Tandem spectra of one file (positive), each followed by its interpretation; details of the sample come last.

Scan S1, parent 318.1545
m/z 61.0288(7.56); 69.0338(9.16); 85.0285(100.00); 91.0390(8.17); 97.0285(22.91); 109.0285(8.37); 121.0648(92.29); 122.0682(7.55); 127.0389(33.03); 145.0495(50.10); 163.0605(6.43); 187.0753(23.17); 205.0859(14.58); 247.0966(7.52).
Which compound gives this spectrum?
[M+NH4]+ of Salidroside (C14H20O7); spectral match. OC1C(CO)OC(OCCc2ccc(O)cc2)C(O)C1O The spectrum does not separate it from 2-[4-(2-hydroxyethyl)phenoxy]-6-(hydroxymethyl)oxane-3,4,5-triol (OCCc1ccc(OC2OC(CO)C(O)C(O)C2O)cc1). Belongs to Organooxygen compounds. Eluted at 1.0 min.
Assigned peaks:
- 61.0288: C2H5O2+
- 69.0338: C4H5O+
- 85.0285: C4H5O2+
- 91.0390: C3H7O3+
- 97.0285: C5H5O2+
- 109.0285: C6H5O2+
- 121.0648: C8H9O+
- 127.0389: C6H7O3+
- 145.0495: C6H9O4+
- 163.0605: C6H11O5+
- 187.0753: C12H11O2+
- 205.0859: C12H13O3+
- 247.0966: C14H15O4+ loss of H9NO3

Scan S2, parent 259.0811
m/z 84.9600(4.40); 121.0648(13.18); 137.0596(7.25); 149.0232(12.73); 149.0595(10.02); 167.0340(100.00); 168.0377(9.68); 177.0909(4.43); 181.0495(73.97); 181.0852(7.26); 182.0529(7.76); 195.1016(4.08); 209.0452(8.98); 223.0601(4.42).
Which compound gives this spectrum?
C11H15O7+; most likely C11H14O7 as [M+H]+. No structure assigned. Eluted at 1.2 min.
Assigned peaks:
- 121.0648: C8H9O+
- 149.0232: C8H5O3+
- 149.0595: C9H9O2+
- 167.0340: C8H7O4+ loss of C3H8O3
- 181.0495: C9H9O4+ loss of C2H6O3
- 181.0852: C10H13O3+ loss of CH2O4
- 209.0452: C10H9O5+ loss of CH6O2
- 223.0601: C11H11O5+ loss of 2 H2O

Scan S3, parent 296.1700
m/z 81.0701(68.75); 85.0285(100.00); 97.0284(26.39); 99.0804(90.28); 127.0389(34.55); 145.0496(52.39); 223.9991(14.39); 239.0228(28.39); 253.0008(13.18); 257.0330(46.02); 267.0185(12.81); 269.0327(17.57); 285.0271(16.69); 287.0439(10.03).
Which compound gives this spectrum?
C12H26NO7+; most likely C12H22O7 as [M+NH4]+. No structure assigned. Likely class: Organooxygen compounds. Eluted at 0.8 min.
Possible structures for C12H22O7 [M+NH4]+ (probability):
- OCC1OC(OC2CCC(O)CC2)C(O)C(O)C1O (6%)
- OCC1OC(OC2CCCCC2O)C(O)C(O)C1O (in silico) (4%)
- something else (90%)
Assigned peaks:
- 81.0701: C6H9+
- 85.0285: C4H5O2+
- 97.0284: C5H5O2+
- 99.0804: C6H11O+
- 127.0389: C6H7O3+
- 145.0496: C6H9O4+

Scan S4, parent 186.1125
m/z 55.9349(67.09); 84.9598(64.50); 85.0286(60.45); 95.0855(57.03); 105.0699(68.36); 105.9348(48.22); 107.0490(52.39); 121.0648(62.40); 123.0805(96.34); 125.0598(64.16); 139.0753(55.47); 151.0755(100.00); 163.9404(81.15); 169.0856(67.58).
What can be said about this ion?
The ion is C9H16NO3+. Eluted at 1.0 min.
Assigned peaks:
- 85.0286: C4H5O2+
- 95.0855: C7H11+ loss of C2H5NO3
- 105.0699: C8H9+ loss of CH7NO3
- 107.0490: C7H7O+ loss of C2H9NO2
- 121.0648: C8H9O+ loss of CH7NO2
- 123.0805: C8H11O+ loss of CH5NO2
- 125.0598: C7H9O2+ loss of C2H7NO
- 139.0753: C8H11O2+ loss of CH5NO
- 151.0755: C9H11O2+ loss of H2O + NH3
- 169.0856: C9H13O3+ loss of NH3

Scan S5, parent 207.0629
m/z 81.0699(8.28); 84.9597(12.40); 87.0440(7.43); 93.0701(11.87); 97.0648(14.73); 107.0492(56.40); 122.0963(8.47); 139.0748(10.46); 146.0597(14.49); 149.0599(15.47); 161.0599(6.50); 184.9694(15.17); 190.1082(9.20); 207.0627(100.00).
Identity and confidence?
The ion is C9H12NaO4+. Another ion of the same compound would help confirm this. Eluted at 0.7 min.
Assigned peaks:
- 81.0699: C6H9+
- 87.0440: C4H7O2+
- 93.0701: C7H9+
- 97.0648: C6H9O+
- 107.0492: C7H7O+
- 139.0748: C8H11O2+ loss of CHNaO2
- 149.0599: C9H9O2+ loss of H3NaO2
- 207.0627: C9H12NaO4+ (precursor)

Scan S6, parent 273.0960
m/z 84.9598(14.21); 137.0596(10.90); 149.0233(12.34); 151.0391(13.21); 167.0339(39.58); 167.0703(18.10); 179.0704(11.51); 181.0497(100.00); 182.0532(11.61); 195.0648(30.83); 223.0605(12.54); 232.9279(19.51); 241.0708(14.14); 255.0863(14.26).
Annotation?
C12H17O7+; most likely C12H16O7 as [M+H]+. No structure assigned. Eluted at 1.3 min.
Assigned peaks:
- 149.0233: C8H5O3+
- 151.0391: C8H7O3+
- 167.0339: C8H7O4+
- 167.0703: C9H11O3+
- 179.0704: C10H11O3+ loss of C2H6O4
- 181.0497: C9H9O4+ loss of C3H8O3
- 195.0648: C10H11O4+ loss of C2H6O3
- 223.0605: C11H11O5+ loss of CH6O2
- 241.0708: C11H13O6+ loss of CH4O
- 255.0863: C12H15O6+ loss of H2O

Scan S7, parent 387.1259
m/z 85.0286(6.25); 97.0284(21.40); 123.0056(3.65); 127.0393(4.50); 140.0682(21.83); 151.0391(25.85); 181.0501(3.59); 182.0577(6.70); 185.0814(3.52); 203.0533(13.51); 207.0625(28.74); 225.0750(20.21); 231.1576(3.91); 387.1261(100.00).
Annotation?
C15H24NaO10+; most likely C15H24O10 as [M+Na]+. No structure assigned. Eluted at 0.7 min.
Assigned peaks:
- 85.0286: C4H5O2+
- 97.0284: C5H5O2+
- 123.0056: C4H4NaO3+
- 127.0393: C6H7O3+
- 151.0391: C8H7O3+
- 181.0501: C9H9O4+
- 182.0577: C9H10O4+•
- 185.0814: C9H13O4+
- 203.0533: C6H12NaO6+
- 207.0625: C9H12NaO4+
- 225.0750: C11H13O5+
- 387.1261: C15H24NaO10+ (precursor)

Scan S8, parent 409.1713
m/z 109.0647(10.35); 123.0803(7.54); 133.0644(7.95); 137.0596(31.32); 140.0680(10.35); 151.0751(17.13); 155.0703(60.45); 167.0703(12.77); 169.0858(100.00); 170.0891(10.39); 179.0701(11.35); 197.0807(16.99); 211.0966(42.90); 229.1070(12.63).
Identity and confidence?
C17H29O11+; most likely C17H28O11 as [M+H]+. No structure assigned. Eluted at 0.9 min.
Assigned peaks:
- 109.0647: C7H9O+
- 123.0803: C8H11O+
- 133.0644: C9H9O+
- 151.0751: C9H11O2+
- 155.0703: C8H11O3+
- 167.0703: C9H11O3+
- 169.0858: C9H13O3+
- 179.0701: C10H11O3+
- 197.0807: C10H13O4+
- 211.0966: C11H15O4+
- 229.1070: C11H17O5+

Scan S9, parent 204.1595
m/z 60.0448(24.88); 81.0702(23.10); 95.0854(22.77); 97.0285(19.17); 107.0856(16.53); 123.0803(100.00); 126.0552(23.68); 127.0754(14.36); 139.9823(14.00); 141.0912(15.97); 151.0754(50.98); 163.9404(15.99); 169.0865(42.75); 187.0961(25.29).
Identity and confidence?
The ion is C10H22NO3+. Eluted at 1.4 min.
Assigned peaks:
- 81.0702: C6H9+
- 95.0854: C7H11+
- 97.0285: C5H5O2+
- 107.0856: C8H11+ loss of C2H11NO3
- 123.0803: C8H11O+ loss of C2H11NO2
- 127.0754: C7H11O2+ loss of C3H11NO
- 141.0912: C8H13O2+ loss of C2H9NO

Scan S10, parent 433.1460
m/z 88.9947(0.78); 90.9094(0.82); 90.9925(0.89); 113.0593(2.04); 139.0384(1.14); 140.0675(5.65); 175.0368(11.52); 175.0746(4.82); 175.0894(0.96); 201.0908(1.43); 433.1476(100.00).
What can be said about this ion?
No annotation. Eluted at 1.1 min.

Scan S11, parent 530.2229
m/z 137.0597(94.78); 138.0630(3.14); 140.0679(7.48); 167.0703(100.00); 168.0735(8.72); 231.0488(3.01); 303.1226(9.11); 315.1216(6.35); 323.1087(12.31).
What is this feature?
C24H36NO12+; most likely C24H32O12 as [M+NH4]+. No structure assigned. Eluted at 1.1 min.
Assigned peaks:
- 167.0703: C9H11O3+
- 303.1226: C17H19O5+

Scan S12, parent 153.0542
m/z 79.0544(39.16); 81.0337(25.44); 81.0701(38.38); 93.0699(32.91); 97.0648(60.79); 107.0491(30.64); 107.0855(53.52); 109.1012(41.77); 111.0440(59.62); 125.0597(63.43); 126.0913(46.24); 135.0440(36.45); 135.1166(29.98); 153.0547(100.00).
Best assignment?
The ion is C8H9O3+. Eluted at 0.8 min.
Assigned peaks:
- 79.0544: C6H7+ loss of C2H2O3
- 81.0337: C5H5O+ loss of C3H4O2
- 81.0701: C6H9+ loss of C2O3
- 97.0648: C6H9O+ loss of C2O2
- 107.0491: C7H7O+ loss of CH2O2
- 111.0440: C6H7O2+ loss of C2H2O
- 125.0597: C7H9O2+ loss of CO
- 135.0440: C8H7O2+ loss of H2O
- 153.0547: C8H9O3+ (precursor)

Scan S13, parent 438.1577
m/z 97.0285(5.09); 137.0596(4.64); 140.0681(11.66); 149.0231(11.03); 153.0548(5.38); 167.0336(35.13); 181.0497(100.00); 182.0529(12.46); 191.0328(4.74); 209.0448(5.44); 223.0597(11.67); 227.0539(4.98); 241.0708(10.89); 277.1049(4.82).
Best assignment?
C17H28NO12+; most likely C17H24O12 as [M+NH4]+. No structure assigned. Likely class: Prenol lipids. Eluted at 1.2 min.
Possible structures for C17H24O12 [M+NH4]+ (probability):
- COC(=O)C1=COC(OC2OC(CO)C(O)C(O)C2O)C(=CCO)C1CC(=O)O (13%)
- COC(=O)C1=COC(OC2OC(CO)C(O)C(O)C2O)C(C2CO2)C1CC(=O)O (11%)
- COC(=O)C1=COC(OC2OC(CO)C(O)C(O)C2O)C(=CCO)C1C(=O)OC (5%)
- something else (71%)
Assigned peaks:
- 97.0285: C5H5O2+
- 149.0231: C8H5O3+
- 153.0548: C8H9O3+
- 167.0336: C8H7O4+
- 181.0497: C9H9O4+
- 191.0328: C10H7O4+
- 209.0448: C10H9O5+
- 223.0597: C11H11O5+
- 227.0539: C10H11O6+
- 241.0708: C11H13O6+

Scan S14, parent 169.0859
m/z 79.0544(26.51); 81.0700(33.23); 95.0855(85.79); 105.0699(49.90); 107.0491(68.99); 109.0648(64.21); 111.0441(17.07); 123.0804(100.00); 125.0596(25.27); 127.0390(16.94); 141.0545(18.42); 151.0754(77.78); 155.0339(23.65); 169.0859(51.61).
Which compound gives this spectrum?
The ion is C9H13O3+. Eluted at 1.0 min.
Assigned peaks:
- 79.0544: C6H7+ loss of C3H6O3
- 81.0700: C6H9+ loss of C3H4O3
- 95.0855: C7H11+ loss of C2H2O3
- 105.0699: C8H9+ loss of CH2O2 + H2O
- 107.0491: C7H7O+ loss of C2H6O2
- 109.0648: C7H9O+ loss of C2H4O2
- 111.0441: C6H7O2+ loss of C3H6O
- 123.0804: C8H11O+ loss of CH2O2
- 125.0596: C7H9O2+ loss of C2H4O
- 127.0390: C6H7O3+ loss of C3H6
- 141.0545: C7H9O3+ loss of C2H4
- 151.0754: C9H11O2+ loss of H2O
- 169.0859: C9H13O3+ (precursor)

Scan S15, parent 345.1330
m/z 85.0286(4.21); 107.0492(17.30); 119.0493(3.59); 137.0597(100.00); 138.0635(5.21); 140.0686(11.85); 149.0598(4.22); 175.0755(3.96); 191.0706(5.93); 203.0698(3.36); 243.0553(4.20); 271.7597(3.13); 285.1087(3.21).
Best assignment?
C19H21O6+; most likely C19H20O6 as [M+H]+. No structure assigned. Eluted at 1.0 min.
Assigned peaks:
- 85.0286: C4H5O2+
- 107.0492: C7H7O+
- 149.0598: C9H9O2+
- 191.0706: C11H11O3+

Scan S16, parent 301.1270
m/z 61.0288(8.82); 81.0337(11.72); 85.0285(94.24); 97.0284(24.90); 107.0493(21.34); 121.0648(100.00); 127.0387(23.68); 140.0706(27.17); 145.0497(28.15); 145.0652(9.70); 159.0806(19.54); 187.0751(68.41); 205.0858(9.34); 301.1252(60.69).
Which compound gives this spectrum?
Level 3: C14H20O7 | [M+H]+ | Salidroside or isomer | OCC1OC(OCCc2ccc(O)cc2)C(O)C(O)C1O. Belongs to Organooxygen compounds. Eluted at 1.1 min.
Assigned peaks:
- 61.0288: C2H5O2+
- 81.0337: C5H5O+
- 85.0285: C4H5O2+
- 97.0284: C5H5O2+
- 121.0648: C8H9O+
- 127.0387: C6H7O3+
- 145.0497: C6H9O4+
- 145.0652: C10H9O+
- 159.0806: C11H11O+
- 187.0751: C12H11O2+
- 205.0858: C12H13O3+ loss of C2H8O4
- 301.1252: C14H21O7+ (precursor)

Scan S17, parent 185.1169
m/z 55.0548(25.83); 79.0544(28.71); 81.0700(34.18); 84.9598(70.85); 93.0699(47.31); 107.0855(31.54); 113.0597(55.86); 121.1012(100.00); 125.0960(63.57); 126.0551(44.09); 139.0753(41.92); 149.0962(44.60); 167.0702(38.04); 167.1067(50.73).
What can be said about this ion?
The ion is C10H17O3+. Eluted at 1.3 min.
Assigned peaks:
- 55.0548: C4H7+
- 79.0544: C6H7+
- 81.0700: C6H9+
- 93.0699: C7H9+ loss of C3H8O3
- 107.0855: C8H11+ loss of C2H6O3
- 113.0597: C6H9O2+ loss of C4H8O
- 121.1012: C9H13+ loss of CH2O2 + H2O
- 125.0960: C8H13O+ loss of C2H4O2
- 139.0753: C8H11O2+ loss of C2H6O
- 149.0962: C10H13O+ loss of 2 H2O
- 167.1067: C10H15O2+ loss of H2O

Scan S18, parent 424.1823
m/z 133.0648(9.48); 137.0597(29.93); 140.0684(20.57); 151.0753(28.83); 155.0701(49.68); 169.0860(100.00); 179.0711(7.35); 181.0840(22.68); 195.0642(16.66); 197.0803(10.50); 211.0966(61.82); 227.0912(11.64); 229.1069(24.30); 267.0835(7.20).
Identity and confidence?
C17H30NO11+; most likely C17H26O11 as [M+NH4]+. No structure assigned. Eluted at 1.1 min.
Assigned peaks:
- 133.0648: C9H9O+
- 151.0753: C9H11O2+
- 155.0701: C8H11O3+
- 169.0860: C9H13O3+
- 179.0711: C10H11O3+
- 195.0642: C10H11O4+
- 197.0803: C10H13O4+
- 211.0966: C11H15O4+
- 227.0912: C11H15O5+
- 229.1069: C11H17O5+

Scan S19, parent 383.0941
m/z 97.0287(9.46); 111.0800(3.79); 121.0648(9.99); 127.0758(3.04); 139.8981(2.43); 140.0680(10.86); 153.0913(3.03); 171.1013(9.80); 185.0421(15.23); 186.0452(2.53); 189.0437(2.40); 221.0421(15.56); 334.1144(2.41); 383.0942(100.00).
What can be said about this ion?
The ion is C15H20NaO10+. Eluted at 0.9 min.
Assigned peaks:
- 97.0287: C5H5O2+
- 111.0800: C7H11O+
- 121.0648: C8H9O+
- 127.0758: C7H11O2+
- 153.0913: C9H13O2+
- 171.1013: C9H15O3+
- 185.0421: C6H10NaO5+
- 221.0421: C9H10NaO5+
- 383.0942: C15H20NaO10+ (precursor)

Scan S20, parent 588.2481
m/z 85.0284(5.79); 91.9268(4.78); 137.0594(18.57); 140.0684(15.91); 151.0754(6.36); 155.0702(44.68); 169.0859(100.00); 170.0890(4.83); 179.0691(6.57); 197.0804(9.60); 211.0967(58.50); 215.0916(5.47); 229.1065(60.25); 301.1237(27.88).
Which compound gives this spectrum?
C23H42NO16+; most likely C23H38O16 as [M+NH4]+. No structure assigned. Eluted at 0.8 min.
Assigned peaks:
- 85.0284: C4H5O2+
- 151.0754: C9H11O2+
- 155.0702: C8H11O3+
- 169.0859: C9H13O3+
- 197.0804: C10H13O4+
- 211.0967: C11H15O4+
- 215.0916: C10H15O5+
- 229.1065: C11H17O5+
- 301.1237: C21H17O2+

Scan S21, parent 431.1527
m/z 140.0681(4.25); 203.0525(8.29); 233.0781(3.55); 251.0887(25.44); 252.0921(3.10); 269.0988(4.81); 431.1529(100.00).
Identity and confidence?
C17H28NaO11+; most likely C17H28O11 as [M+Na]+. No structure assigned. Likely class: Prenol lipids. Eluted at 0.9 min.
Assigned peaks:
- 203.0525: C6H12NaO6+
- 233.0781: C11H14NaO4+
- 251.0887: C11H16NaO5+
- 269.0988: C11H18NaO6+
- 431.1529: C17H28NaO11+ (precursor)

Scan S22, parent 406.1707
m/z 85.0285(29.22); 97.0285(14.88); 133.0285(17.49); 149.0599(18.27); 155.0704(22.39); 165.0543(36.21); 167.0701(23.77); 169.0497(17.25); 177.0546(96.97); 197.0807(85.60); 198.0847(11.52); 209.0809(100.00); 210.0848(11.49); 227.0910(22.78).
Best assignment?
C17H28NO10+; most likely C17H24O10 as [M+NH4]+. No structure assigned. Eluted at 0.7 min.
Possible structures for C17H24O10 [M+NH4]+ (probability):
- COc1cc(C2OC3C(OC2CO)OC(CO)C(O)C3O)cc(OC)c1O (6%)
- COc1ccc(C2OC3C(OC2CO)OC(CO)C(O)C3O)c(OC)c1O (6%)
- something else (88%)
Assigned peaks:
- 85.0285: C4H5O2+
- 97.0285: C5H5O2+
- 133.0285: C8H5O2+
- 149.0599: C9H9O2+
- 155.0704: C8H11O3+
- 165.0543: C9H9O3+
- 167.0701: C9H11O3+
- 169.0497: C8H9O4+
- 177.0546: C10H9O3+
- 197.0807: C10H13O4+
- 209.0809: C11H13O4+
- 227.0910: C11H15O5+

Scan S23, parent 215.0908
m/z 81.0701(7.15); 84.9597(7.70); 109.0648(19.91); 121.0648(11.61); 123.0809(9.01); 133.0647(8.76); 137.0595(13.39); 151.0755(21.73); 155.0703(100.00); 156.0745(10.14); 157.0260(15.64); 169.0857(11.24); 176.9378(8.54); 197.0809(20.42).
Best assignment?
C10H15O5+; most likely C10H14O5 as [M+H]+. No structure assigned. Eluted at 1.1 min.
Assigned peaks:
- 81.0701: C6H9+
- 109.0648: C7H9O+
- 121.0648: C8H9O+ loss of C2H6O4
- 123.0809: C8H11O+ loss of C2H4O4
- 133.0647: C9H9O+ loss of CH6O4
- 151.0755: C9H11O2+ loss of CH2O2 + H2O
- 155.0703: C8H11O3+ loss of C2H4O2
- 169.0857: C9H13O3+ loss of CH2O2
- 197.0809: C10H13O4+ loss of H2O

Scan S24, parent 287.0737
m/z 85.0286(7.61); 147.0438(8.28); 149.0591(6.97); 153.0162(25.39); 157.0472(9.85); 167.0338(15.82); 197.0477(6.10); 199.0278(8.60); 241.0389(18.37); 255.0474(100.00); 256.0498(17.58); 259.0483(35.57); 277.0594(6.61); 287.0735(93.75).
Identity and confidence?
C10H16NaO8+; most likely C10H16O8 as [M+Na]+. No structure assigned. Eluted at 0.7 min.
Assigned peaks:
- 85.0286: C4H5O2+
- 147.0438: C9H7O2+
- 149.0591: C9H9O2+
- 153.0162: C5H6NaO4+
- 157.0472: C5H10NaO4+
- 167.0338: C8H7O4+
- 255.0474: C9H12NaO7+ loss of CH4O
- 287.0735: C10H16NaO8+ (precursor)

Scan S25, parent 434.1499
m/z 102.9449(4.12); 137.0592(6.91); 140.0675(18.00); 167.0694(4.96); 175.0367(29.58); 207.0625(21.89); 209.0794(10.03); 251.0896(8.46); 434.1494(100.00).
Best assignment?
No annotation. Eluted at 0.8 min.

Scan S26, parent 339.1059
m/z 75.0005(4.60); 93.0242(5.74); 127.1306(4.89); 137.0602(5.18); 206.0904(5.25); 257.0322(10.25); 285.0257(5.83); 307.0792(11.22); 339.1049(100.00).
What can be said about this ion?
Not annotated. Eluted at 0.9 min.

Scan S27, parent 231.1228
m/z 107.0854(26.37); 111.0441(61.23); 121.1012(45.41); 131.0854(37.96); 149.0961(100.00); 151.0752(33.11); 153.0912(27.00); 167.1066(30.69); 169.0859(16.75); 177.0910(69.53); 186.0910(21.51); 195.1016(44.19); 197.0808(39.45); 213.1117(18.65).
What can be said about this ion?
C11H19O5+; most likely C11H18O5 as [M+H]+. No structure assigned. Eluted at 1.4 min.
Possible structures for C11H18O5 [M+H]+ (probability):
- 6-oxoundecanedioic acid, O=C(O)CCCCC(=O)CCCCC(=O)O (10%)
- something else (90%)
Assigned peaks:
- 107.0854: C8H11+
- 111.0441: C6H7O2+
- 121.1012: C9H13+
- 131.0854: C10H11+
- 149.0961: C10H13O+ loss of CH6O4
- 151.0752: C9H11O2+ loss of C2H8O3
- 153.0912: C9H13O2+ loss of C2H6O3
- 167.1066: C10H15O2+ loss of CH2O2 + H2O
- 169.0859: C9H13O3+ loss of C2H6O2
- 177.0910: C11H13O2+ loss of 3 H2O
- 195.1016: C11H15O3+ loss of 2 H2O
- 197.0808: C10H13O4+ loss of CH6O
- 213.1117: C11H17O4+ loss of H2O

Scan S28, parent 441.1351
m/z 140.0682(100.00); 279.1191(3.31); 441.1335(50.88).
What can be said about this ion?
No annotation. Eluted at 1.3 min.

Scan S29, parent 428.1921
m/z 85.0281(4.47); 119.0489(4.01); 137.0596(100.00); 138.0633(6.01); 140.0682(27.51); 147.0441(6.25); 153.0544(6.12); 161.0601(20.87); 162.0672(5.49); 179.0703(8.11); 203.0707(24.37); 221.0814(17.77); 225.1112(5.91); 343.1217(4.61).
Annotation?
C20H30NO9+; most likely C20H26O9 as [M+NH4]+. No structure assigned. Eluted at 1.3 min.
Possible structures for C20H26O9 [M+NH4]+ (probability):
- COc1cc(C(O)C(CO)Oc2ccc(C(O)C(O)CO)cc2OC)ccc1O (49%)
- something else (51%)
Assigned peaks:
- 85.0281: C4H5O2+
- 119.0489: C8H7O+
- 147.0441: C9H7O2+
- 153.0544: C8H9O3+
- 161.0601: C10H9O2+
- 179.0703: C10H11O3+
- 203.0707: C12H11O3+
- 221.0814: C12H13O4+
- 225.1112: C12H17O4+

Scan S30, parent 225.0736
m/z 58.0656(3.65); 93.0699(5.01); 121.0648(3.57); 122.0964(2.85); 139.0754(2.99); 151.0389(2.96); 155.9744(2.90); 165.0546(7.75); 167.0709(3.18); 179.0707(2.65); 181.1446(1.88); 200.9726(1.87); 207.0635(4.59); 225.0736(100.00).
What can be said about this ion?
The ion is C9H14NaO5+. Another ion of the same compound would help confirm this. Eluted at 0.7 min.
Assigned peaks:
- 93.0699: C7H9+
- 121.0648: C8H9O+
- 139.0754: C8H11O2+ loss of CH3NaO3
- 151.0389: C8H7O3+ loss of CH7NaO2
- 165.0546: C9H9O3+ loss of H5NaO2
- 167.0709: C9H11O3+ loss of H3NaO2
- 207.0635: C9H12NaO4+ loss of H2O
- 225.0736: C9H14NaO5+ (precursor)

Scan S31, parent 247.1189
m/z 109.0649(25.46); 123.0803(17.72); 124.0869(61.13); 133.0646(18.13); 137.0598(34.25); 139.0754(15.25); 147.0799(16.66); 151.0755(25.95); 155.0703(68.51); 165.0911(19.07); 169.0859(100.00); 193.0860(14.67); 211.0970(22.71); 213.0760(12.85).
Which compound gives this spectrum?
C11H19O6+; most likely C11H18O6 as [M+H]+. No structure assigned. Eluted at 1.0 min.
Assigned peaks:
- 109.0649: C7H9O+
- 123.0803: C8H11O+
- 133.0646: C9H9O+
- 139.0754: C8H11O2+
- 147.0799: C10H11O+
- 151.0755: C9H11O2+ loss of C2H8O4
- 155.0703: C8H11O3+ loss of C3H8O3
- 165.0911: C10H13O2+ loss of CH6O4
- 169.0859: C9H13O3+ loss of C2H6O3
- 193.0860: C11H13O3+ loss of 3 H2O
- 211.0970: C11H15O4+ loss of 2 H2O
- 213.0760: C10H13O5+ loss of CH6O

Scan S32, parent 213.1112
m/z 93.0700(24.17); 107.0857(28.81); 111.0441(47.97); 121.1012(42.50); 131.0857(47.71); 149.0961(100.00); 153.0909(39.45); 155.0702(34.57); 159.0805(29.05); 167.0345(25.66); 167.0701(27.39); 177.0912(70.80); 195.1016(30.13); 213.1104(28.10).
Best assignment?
The ion is C11H17O4+. Eluted at 1.4 min.
Assigned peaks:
- 93.0700: C7H9+
- 107.0857: C8H11+
- 111.0441: C6H7O2+
- 121.1012: C9H13+ loss of C2H4O4
- 131.0857: C10H11+ loss of CH6O4
- 149.0961: C10H13O+ loss of CH2O2 + H2O
- 153.0909: C9H13O2+ loss of C2H4O2
- 155.0702: C8H11O3+ loss of C3H6O
- 159.0805: C11H11O+ loss of 3 H2O
- 167.0701: C9H11O3+ loss of C2H6O
- 177.0912: C11H13O2+ loss of 2 H2O
- 195.1016: C11H15O3+ loss of H2O
- 213.1104: C11H17O4+ (precursor)

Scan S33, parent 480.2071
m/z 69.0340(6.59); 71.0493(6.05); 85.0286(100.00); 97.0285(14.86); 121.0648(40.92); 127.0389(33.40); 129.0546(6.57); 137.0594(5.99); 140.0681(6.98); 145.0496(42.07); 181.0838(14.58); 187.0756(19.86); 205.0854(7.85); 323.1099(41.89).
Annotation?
C20H34NO12+; most likely C20H30O12 as [M+NH4]+. No structure assigned. Eluted at 1.0 min.
Assigned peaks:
- 69.0340: C4H5O+
- 71.0493: C4H7O+
- 85.0286: C4H5O2+
- 97.0285: C5H5O2+
- 121.0648: C8H9O+
- 127.0389: C6H7O3+
- 129.0546: C6H9O3+
- 145.0496: C6H9O4+
- 187.0756: C12H11O2+
- 205.0854: C12H13O3+

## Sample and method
Species: Mus musculus
MS platform: Q Exactive
Preparation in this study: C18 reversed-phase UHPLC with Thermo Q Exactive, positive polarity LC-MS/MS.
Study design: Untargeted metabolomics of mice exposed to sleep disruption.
Strain: C57BL/6N
Treatment: sleep disruption (group not specified)
Method: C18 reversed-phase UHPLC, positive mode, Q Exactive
Title: ONR MouseStudy
Keywords: Sleep disruption
